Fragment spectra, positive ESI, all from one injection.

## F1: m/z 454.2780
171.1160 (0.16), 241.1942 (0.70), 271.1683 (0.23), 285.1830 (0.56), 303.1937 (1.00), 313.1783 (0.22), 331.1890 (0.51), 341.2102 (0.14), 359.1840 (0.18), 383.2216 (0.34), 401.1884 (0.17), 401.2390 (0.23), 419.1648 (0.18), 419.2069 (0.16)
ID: Peaks explained: 359.1840 C21H27O5+, 341.2102 C22H29O3+, 303.1937 C19H27O3+, 241.1942 C18H25+, 171.1160 C13H15+. The ion is C24H40NO7+. (p = 0.96). Retention 7.3 min.

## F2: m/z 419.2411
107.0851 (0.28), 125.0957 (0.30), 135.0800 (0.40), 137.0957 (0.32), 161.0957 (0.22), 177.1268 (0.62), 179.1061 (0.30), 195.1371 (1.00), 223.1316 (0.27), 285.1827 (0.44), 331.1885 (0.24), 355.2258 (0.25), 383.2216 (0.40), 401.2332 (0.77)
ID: Fragment formulas: 285.1827 C19H25O2+, 195.1371 C12H19O2+, 177.1268 C12H17O+, 135.0800 C9H11O+. The ion is C24H35O6+. (p = 1.00). Retention 7.5 min.

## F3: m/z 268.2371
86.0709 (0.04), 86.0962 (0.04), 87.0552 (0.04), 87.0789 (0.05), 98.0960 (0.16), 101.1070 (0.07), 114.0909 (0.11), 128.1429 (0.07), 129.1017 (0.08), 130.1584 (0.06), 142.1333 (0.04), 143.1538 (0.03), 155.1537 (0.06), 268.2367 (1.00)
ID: Main product ions: 114.0909 C6H12NO+, 98.0960 C6H12N+. Level 4: C15H30N3O+. Retention 7.6 min.

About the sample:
Source given for the study: environmental samples
Acquired on: Q Exactive
Sample metadata: setting: Amazon rain-forest soil; extract: solid phase extraction (PPL), methanol; material: soil dissolved organic matter; method: C18 reverse phase, positive mode, Q Exactive
Project: Soil DOM
Keywords: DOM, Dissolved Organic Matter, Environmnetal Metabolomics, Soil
